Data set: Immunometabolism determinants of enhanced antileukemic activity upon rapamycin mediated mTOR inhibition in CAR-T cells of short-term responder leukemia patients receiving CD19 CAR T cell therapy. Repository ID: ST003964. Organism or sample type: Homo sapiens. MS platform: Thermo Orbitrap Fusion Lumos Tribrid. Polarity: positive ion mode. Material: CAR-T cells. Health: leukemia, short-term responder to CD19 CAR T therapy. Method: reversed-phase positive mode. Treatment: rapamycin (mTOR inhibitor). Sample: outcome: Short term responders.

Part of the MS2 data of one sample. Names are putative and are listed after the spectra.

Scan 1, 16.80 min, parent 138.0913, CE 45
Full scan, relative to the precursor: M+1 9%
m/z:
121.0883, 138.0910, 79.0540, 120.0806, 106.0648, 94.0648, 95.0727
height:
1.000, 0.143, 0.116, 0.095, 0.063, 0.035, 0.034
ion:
C8H11N+•, precursor, C6H7+ (C2H5NO lost), C8H10N+ (H2O lost), C7H8N+ (CH4O lost), -, -
Scan 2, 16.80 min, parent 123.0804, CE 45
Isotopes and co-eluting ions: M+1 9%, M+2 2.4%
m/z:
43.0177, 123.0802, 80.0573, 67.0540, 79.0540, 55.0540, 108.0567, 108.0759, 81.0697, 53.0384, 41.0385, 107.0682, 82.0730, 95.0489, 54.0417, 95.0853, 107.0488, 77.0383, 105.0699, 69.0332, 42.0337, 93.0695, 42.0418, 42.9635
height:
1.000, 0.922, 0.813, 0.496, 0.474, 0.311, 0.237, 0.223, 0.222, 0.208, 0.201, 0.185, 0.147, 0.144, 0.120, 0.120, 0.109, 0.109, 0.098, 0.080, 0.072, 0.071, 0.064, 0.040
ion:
C2H3O+ (C6H8 lost), precursor, -, C5H7+ (C3H4O lost), C6H7+ (C2H4O lost), C4H7+ (C4H4O lost), C7H8O+•, -, C6H9+ (C2H2O lost), C4H5+ (C4H6O lost), C3H5+ (C5H6O lost), -, -, C6H7O+ (C2H4 lost), -, C7H11+ (CO lost), C7H7O+ (CH4 lost), C6H5+ (C2H6O lost), C8H9+ (H2O lost), C4H5O+ (C4H6 lost), -, C7H9+ (CH2O lost), -, -
Scan 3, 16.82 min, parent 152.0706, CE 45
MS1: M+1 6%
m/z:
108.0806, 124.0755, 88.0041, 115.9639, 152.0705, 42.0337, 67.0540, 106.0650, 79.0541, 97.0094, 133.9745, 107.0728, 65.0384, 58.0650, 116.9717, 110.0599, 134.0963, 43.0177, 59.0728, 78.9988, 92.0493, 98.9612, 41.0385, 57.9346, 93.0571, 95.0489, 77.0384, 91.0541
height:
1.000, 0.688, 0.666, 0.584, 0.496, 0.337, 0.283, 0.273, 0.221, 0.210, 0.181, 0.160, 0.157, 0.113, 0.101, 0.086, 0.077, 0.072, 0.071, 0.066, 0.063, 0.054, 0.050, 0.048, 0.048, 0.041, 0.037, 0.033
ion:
C7H10N+ (CO2 lost), C7H10NO+ (CO lost), -, -, precursor, C2H4N+ (C6H6O2 lost), C5H7+ (C3H3NO2 lost), C7H8N+ (CH2O2 lost), C6H7+ (C2H3NO2 lost), -, -, C7H9N+•, C5H5+ (C3H5NO2 lost), -, -, C6H8NO+ (C2H2O lost), -, C2H3O+ (C6H7NO lost), -, -, C6H6N+ (C2H4O2 lost), -, C3H5+ (C5H5NO2 lost), -, -, C6H7O+ (C2H3NO lost), -, -
Scan 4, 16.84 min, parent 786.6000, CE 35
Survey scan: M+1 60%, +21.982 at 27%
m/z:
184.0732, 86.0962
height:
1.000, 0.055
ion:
C5H15NO4P+, C5H12N+
Scan 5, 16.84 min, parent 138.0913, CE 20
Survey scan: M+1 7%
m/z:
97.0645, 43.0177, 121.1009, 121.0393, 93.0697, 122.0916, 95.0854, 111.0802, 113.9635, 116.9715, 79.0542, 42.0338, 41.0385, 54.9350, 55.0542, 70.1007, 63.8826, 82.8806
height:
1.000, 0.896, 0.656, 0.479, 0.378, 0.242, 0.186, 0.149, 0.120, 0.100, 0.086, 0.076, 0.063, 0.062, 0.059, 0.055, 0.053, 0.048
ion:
C6H9O+ (C2H3N lost), C2H3O+ (C6H9N lost), -, -, C7H9+ (CH3NO lost), -, C7H11+ (HNCO lost), C7H11O+ (HCN lost), -, -, C6H7+ (C2H5NO lost), C2H4N+ (C6H8O lost), C3H5+ (C5H7NO lost), -, C4H7+ (C4H5NO lost), -, -, -
Scan 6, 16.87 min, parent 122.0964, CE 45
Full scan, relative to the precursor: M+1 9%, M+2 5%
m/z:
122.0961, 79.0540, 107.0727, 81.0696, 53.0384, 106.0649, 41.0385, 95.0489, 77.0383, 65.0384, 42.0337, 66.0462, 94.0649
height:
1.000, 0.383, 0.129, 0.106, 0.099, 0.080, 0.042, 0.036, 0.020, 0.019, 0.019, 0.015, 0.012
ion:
precursor, C6H7+ (C2H5N lost), C7H9N+•, C6H9+ (C2H3N lost), C4H5+ (C4H7N lost), C7H8N+ (CH4 lost), C3H5+ (C5H7N lost), -, C6H5+ (C2H7N lost), C5H5+ (C3H7N lost), C2H4N+ (C6H8 lost), -, -
Scan 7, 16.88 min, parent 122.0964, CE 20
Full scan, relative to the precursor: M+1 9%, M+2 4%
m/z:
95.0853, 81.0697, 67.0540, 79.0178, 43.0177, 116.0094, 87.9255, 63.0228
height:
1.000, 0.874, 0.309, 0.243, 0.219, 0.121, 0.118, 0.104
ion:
C7H11+ (HCN lost), C6H9+ (C2H3N lost), C5H7+ (C3H5N lost), -, -, -, -, C5H3+ (C3H9N lost)
Scan 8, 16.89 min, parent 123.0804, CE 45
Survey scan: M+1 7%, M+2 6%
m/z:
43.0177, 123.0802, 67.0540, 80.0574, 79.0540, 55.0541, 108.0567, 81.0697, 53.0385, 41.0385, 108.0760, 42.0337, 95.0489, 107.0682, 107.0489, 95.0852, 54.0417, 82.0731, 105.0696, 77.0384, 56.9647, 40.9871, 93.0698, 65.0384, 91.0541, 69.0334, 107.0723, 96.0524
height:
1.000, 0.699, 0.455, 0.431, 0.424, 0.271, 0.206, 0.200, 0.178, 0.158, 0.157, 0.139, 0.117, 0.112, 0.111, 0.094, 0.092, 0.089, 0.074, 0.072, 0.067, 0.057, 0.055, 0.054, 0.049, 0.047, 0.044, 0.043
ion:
C2H3O+ (C6H8 lost), precursor, C5H7+ (C3H4O lost), -, C6H7+ (C2H4O lost), C4H7+ (C4H4O lost), C7H8O+•, C6H9+ (C2H2O lost), C4H5+ (C4H6O lost), C3H5+ (C5H6O lost), -, -, C6H7O+ (C2H4 lost), -, C7H7O+ (CH4 lost), C7H11+ (CO lost), -, -, C8H9+ (H2O lost), C6H5+ (C2H6O lost), -, -, C7H9+ (CH2O lost), C5H5+ (C3H6O lost), C7H7+ (CH4O lost), C4H5O+ (C4H6 lost), -, -

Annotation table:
1 (138.0913): Ion formula C8H12NO+; adduct and structure open.
Chance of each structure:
  2,4,6-Trimethylpyridine 1-oxide, Cc1cc(C)[n+]([O-])c(C)c1 as [M+H]+: 17%
  1-hydroxy-2,3,6-trimethylpyridin-1-ium, Cc1ccc(C)[n+](O)c1C as [M]+: 6%
  none of these: 77%
2 (123.0804): Ion formula C8H11O+; adduct and structure open.
3 (152.0706): Ion formula C8H10NO2+; adduct and structure open.
4 (786.6000): Ion formula C44H85NO8P+; adduct and structure open. Class: Glycerophospholipids.
5 (138.0913): Ion formula C8H12NO+; adduct and structure open.
6 (122.0964): Likely formula C8H11N ([M+H]+, ion C8H12N+). Class: Pyridines and derivatives.
Chance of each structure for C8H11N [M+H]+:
  2,4,6-Trimethylpyridine, Cc1cc(C)nc(C)c1: 48%
  2,3,6-trimethylpyridine, Cc1ccc(C)c(C)n1: 6%
  none of these: 46%
7 (122.0964): Ion formula C8H12N+; adduct and structure open.
8 (123.0804): Ion formula C8H11O+; adduct and structure open.
